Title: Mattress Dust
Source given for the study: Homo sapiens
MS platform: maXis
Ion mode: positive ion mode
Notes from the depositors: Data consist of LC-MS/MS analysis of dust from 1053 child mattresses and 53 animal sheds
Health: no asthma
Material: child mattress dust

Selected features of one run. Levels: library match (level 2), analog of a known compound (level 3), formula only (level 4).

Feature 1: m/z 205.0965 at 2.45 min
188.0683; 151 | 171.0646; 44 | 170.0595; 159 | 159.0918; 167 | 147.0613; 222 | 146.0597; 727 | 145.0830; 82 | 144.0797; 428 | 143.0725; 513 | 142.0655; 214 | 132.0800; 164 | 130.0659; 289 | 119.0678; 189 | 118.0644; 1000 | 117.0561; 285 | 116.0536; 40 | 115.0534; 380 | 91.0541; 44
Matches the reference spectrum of Tryptophan. Formula C11H12N2O2, ion [M+H]+, structure NC(Cc1c[nH]c2ccccc12)C(=O)O.
Peaks:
- 188.0683 = C11H10NO2+
- 170.0595 = C11H8NO+
- 159.0918 = C10H11N2+ tryptophan immonium
- 146.0597 = C9H8NO+
- 144.0797 = C10H10N+
- 142.0655 = C10H8N+
- 132.0800 = C9H10N+ from *Cc1c[nH]c2ccccc12
- 130.0659 = C9H8N+ indolylmethyl (quinolinium)
- 118.0644 = C8H8N+ from *c1c[nH]c2ccccc12
- 115.0534 = C9H7+
- 91.0541 = C7H7+

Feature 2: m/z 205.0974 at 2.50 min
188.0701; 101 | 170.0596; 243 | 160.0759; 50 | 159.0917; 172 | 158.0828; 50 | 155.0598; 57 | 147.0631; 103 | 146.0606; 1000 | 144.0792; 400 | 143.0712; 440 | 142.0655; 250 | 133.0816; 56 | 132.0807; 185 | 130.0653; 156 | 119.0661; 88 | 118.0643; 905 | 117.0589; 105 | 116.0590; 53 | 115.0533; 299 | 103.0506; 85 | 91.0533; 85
Putatively Tryptophan (C11H12N2O2, [M+H]+): NC(Cc1c[nH]c2ccccc12)C(=O)O.
Peaks:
- 188.0701 = C11H10NO2+
- 170.0596 = C11H8NO+
- 159.0917 = C10H11N2+ tryptophan immonium
- 146.0606 = C9H8NO+
- 144.0792 = C10H10N+
- 142.0655 = C10H8N+
- 132.0807 = C9H10N+ from *Cc1c[nH]c2ccccc12
- 130.0653 = C9H8N+ indolylmethyl (quinolinium)
- 118.0643 = C8H8N+ from *c1c[nH]c2ccccc12
- 115.0533 = C9H7+
- 91.0533 = C7H7+

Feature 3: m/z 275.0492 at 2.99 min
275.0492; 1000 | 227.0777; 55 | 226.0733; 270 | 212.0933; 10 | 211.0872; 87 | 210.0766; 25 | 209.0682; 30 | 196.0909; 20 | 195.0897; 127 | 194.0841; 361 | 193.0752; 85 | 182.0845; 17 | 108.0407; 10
[M+H]+, C13H10N2O3S, c1cc(S(=O)(=O)O)cc2nc(-c3ccccc3)[nH]c12, Ensulizole [level 2].
Peaks:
- 275.0492 = precursor
- 211.0872 = C13H11N2O+
- 193.0752 = C13H9N2+ from *c1ccc2[nH]c(-c3ccccc3)nc2c1

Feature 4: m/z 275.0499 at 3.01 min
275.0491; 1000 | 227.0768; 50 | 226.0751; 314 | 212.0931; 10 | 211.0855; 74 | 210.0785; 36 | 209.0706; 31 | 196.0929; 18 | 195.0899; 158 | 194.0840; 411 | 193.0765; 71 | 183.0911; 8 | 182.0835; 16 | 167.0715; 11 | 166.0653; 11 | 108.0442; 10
Neutral formula C13H10N2O3S ([M+H]+); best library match Ensulizole, SMILES O=S(=O)(O)c1ccc2[nH]c(-c3ccccc3)nc2c1.
Peaks:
- 275.0491 = precursor
- 211.0855 = C13H11N2O+
- 193.0765 = C13H9N2+ from *c1ccc2[nH]c(-c3ccccc3)nc2c1
- 108.0442 = C6H6NO+

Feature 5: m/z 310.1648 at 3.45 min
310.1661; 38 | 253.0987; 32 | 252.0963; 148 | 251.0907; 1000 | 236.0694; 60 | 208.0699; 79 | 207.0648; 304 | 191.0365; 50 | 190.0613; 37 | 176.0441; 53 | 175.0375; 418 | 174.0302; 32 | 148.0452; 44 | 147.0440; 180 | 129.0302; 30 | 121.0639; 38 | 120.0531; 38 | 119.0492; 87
C16H24NO5, seen as [M]+. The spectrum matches Sinapine, COc1cc(C=CC(=O)OCC[N+](C)(C)C)cc(OC)c1O (MSI level 2).
Peaks:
- 310.1661 = precursor
- 251.0907 = C13H15O5+ from *CCOC(=O)C=Cc1cc(OC)c(O)c(OC)c1
- 207.0648 = C11H11O4+ from *C(=O)C=Cc1cc(OC)c(O)c(OC)c1
- 147.0440 = C9H7O2+ coumaroyl acylium
- 119.0492 = C8H7O+

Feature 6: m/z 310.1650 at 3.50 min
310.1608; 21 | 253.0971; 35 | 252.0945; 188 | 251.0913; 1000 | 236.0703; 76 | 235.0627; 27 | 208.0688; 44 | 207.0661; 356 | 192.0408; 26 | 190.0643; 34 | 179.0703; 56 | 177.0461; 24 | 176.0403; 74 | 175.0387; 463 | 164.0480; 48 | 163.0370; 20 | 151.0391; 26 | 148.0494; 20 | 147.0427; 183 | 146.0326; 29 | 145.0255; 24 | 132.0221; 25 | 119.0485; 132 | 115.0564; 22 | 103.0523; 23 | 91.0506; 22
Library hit: Sinapine; C16H24NO5; [M]+; COc1cc(C=CC(=O)OCC[N+](C)(C)C)cc(OC)c1O. Isomers are not excluded.
Peaks:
- 251.0913 = C13H15O5+ from *CCOC(=O)C=Cc1cc(OC)c(O)c(OC)c1
- 207.0661 = C11H11O4+ from *C(=O)C=Cc1cc(OC)c(O)c(OC)c1
- 179.0703 = C10H11O3+ from *C=Cc1cc(OC)c(O)c(OC)c1
- 163.0370 = C9H7O3+ caffeoyl acylium
- 151.0391 = C8H7O3+
- 147.0427 = C9H7O2+ coumaroyl acylium
- 119.0485 = C8H7O+

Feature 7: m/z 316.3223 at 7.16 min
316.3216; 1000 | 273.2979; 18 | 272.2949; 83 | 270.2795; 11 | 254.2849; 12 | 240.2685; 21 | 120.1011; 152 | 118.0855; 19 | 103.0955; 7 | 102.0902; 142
C19H42NO2+; most likely C19H42NO2 as [M]+. No structure assigned. (p = 0.95).
Structure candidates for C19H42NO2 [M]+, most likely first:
- bis(2-hydroxyethyl)-methyl-tetradecylazanium, CCCCCCCCCCCCCC[N+](C)(CCO)CCO 45%
- not listed 55%
Peaks:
- 316.3216 = precursor
- 272.2949 = C17H38NO+
- 270.2795 = C17H36NO+
- 254.2849 = C17H36N+
- 240.2685 = C16H34N+
- 120.1011 = C5H14NO2+
- 118.0855 = C5H12NO2+
- 102.0902 = C5H12NO+

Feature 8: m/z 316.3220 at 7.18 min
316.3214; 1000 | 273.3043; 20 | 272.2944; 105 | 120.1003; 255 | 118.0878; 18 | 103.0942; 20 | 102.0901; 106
C19H42NO2+; most likely C19H42NO2 as [M]+. No structure assigned. (p = 0.95).
Structure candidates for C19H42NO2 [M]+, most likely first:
- bis(2-hydroxyethyl)-methyl-tetradecylazanium, CCCCCCCCCCCCCC[N+](C)(CCO)CCO 45%
- not listed 55%
Peaks:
- 316.3214 = precursor
- 272.2944 = C17H38NO+
- 120.1003 = C5H14NO2+
- 118.0878 = C5H12NO2+
- 102.0901 = C5H12NO+

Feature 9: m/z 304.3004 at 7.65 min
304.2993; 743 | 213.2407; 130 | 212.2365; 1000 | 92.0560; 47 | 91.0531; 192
[M]+ of C21H38N: Benzododecinium, CCCCCCCCCCCC[N+](C)(C)Cc1ccccc1, or an isomer much like it. (p = 0.97).
Structure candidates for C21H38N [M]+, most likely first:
- Benzododecinium, CCCCCCCCCCCC[N+](C)(C)Cc1ccccc1 97%
- not listed 3%
Peaks:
- 304.2993 = precursor
- 212.2365 = C14H30N+
- 91.0531 = C7H7+

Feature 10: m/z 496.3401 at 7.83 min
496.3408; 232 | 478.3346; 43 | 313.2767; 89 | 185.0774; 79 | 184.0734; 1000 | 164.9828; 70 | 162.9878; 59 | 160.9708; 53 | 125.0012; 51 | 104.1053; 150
The ion is C24H51NO7P+. (p = 0.99).
Peaks:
- 496.3408 = precursor
- 184.0734 = C5H15NO4P+
- 125.0012 = C2H6O4P+
- 104.1053 = C5H14NO+

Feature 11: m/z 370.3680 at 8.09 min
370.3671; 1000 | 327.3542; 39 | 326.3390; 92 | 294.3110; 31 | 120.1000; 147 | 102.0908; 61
The ion is C23H48NO2+. (p = 0.91).
Peaks:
- 370.3671 = precursor
- 326.3390 = C21H44NO+
- 120.1000 = C5H14NO2+
- 102.0908 = C5H12NO+

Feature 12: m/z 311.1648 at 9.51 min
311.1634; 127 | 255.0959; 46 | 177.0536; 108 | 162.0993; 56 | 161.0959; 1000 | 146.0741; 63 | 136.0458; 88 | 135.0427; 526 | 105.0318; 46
Avobenzone, C20H22O3, [M+H]+, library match (level 2). SMILES COc1ccc(C(=O)CC(=O)c2ccc(C(C)(C)C)cc2)cc1.
Peaks:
- 311.1634 = precursor
- 177.0536 = C10H9O3+ from *C(=O)CC(=O)c1ccc(OC)cc1
- 161.0959 = C11H13O+ from *C(=O)c1ccc(C(C)(C)C)cc1
- 135.0427 = C8H7O2+ methylenedioxybenzyl or methoxybenzoyl
- 105.0318 = C7H5O+ benzoyl

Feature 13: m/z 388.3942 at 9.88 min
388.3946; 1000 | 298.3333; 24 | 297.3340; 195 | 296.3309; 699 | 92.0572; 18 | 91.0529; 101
[M]+ of C27H50N: N-Benzyldimethylstearyl ammonium, CCCCCCCCCCCCCCCCCC[N+](C)(C)Cc1ccccc1, or an isomer much like it. Class: Benzene and substituted derivatives. (p = 0.93).
Structure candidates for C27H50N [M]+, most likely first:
- N-Benzyldimethylstearyl ammonium, CCCCCCCCCCCCCCCCCC[N+](C)(C)Cc1ccccc1 93%
- not listed 7%
Peaks:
- 388.3946 = precursor
- 296.3309 = C20H42N+
- 91.0529 = C7H7+
